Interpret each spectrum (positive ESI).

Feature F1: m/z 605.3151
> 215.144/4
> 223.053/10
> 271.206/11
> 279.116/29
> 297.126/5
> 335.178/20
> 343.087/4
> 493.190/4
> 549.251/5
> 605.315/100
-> Fragments: 271.206 C19H27O+, 223.053 C11H12O3P+. Formula C33H50O6P2, ion [M+H]+. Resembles Bis (2,4-di-tert-butylphenyl) pentaerythritol diphosphite (O1CC2(COP(Oc3ccc(C(C)(C)C)cc3C(C)(C)C)OC2)COP1Oc1ccc(C(C)(C)C)cc1C(C)(C)C) but not peak for peak; possibly an isomer. Eluted at 7.4 min.

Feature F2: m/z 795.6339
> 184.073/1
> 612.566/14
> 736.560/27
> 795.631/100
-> Ion C44H89N2NaO6P+, likely [M+Na]+ of C44H89N2O6P; structure open. Likely class: Sphingolipids. Estimated probability 0.95. Eluted at 7.6 min.

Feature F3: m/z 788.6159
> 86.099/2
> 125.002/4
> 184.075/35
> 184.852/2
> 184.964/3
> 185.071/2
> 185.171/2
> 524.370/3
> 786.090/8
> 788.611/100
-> Assigned ions: 524.370 C26H55NO7P+, 184.075 C5H15NO4P+. Level 3: PC 36:1 | C44H86NO8P | [M+H]+. Eluted at 7.3 min.

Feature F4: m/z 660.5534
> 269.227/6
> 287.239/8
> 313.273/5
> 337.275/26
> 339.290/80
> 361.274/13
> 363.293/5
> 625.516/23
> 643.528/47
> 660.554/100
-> Assigned ions: 643.528 C41H71O5+, 339.290 C21H39O3+, 337.275 C21H37O3+. Level 3: DG 38:5 | C41H70O5 | [M+NH4]+. Eluted at 7.6 min.

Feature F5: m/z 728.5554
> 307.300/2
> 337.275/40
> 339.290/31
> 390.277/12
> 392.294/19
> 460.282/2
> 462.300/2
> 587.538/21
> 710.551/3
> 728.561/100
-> Peaks explained: 587.538 C39H71O3+, 390.277 C20H41NO4P+, 339.290 C21H39O3+, 337.275 C21H37O3+. Ion C41H79NO7P+, likely [M+H]+ of C41H78NO7P; structure open. Likely class: Glycerophospholipids. Estimated probability 0.99. Eluted at 7.3 min.

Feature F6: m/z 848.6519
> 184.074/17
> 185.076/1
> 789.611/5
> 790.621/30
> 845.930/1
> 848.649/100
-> [M+H]+ of PC O-42:6, C50H90NO7P (rule-based lipid annotation). Eluted at 7.5 min.

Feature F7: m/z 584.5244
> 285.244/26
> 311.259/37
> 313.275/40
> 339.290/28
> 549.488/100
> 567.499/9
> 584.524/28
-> Peaks explained: 549.488 C35H65O4+, 313.275 C19H37O3+, 311.259 C19H35O3+. Fragments are those of a diacylglycerol. Mass fits DG 32:1, C35H66O5, as [M+NH4]+. Eluted at 7.5 min.

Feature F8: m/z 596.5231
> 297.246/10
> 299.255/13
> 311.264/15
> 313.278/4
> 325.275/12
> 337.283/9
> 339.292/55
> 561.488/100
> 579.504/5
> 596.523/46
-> Fragments: 579.504 C36H67O5+, 561.488 C36H65O4+, 339.292 C21H39O3+, 325.275 C20H37O3+. Lipid: DG 15:1_18:1 (C36H66O5, [M+NH4]+). Eluted at 7.4 min.

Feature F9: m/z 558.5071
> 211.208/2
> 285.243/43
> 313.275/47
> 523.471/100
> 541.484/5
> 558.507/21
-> DG 14:0_16:0, C33H64O5, [M+NH4]+; diacylglycerol by its class-specific fragments. Eluted at 7.4 min.

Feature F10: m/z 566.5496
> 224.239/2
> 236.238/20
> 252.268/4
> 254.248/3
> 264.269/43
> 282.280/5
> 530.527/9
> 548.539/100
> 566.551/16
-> Fragment formulas: 548.539 C36H70NO2+, 282.280 C18H36NO+, 264.269 C18H34N+, 236.238 C16H30N+. ceramide; Cer 36:1;O2; C36H71NO3; [M+H]+. Eluted at 7.5 min.

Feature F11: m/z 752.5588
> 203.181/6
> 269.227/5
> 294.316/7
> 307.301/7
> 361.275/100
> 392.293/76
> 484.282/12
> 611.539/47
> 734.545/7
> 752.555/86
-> Main product ions: 611.539 C41H71O3+, 484.282 C25H43NO6P+, 361.275 C23H37O3+. Lipid PE O-38:5 (C43H78NO7P, [M+H]+); chains and positions are not fixed. Estimated probability 0.99. Eluted at 7.3 min.

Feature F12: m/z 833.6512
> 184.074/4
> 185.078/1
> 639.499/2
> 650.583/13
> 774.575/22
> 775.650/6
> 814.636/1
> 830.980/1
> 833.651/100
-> Lipid SM 42:3;O2 (C47H91N2O6P, [M+Na]+); chains and positions are not fixed. Estimated probability 0.94. Eluted at 7.5 min.

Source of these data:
Organism or sample type: Homo sapiens
Study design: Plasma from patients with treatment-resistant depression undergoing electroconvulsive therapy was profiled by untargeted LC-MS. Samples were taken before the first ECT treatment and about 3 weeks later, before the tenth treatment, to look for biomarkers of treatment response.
Sample: clinical group: treatment-resistant depression; material: blood plasma; treatment: electroconvulsive therapy; method: QTOF positive mode; time: about 3 weeks, before tenth ECT
Dataset: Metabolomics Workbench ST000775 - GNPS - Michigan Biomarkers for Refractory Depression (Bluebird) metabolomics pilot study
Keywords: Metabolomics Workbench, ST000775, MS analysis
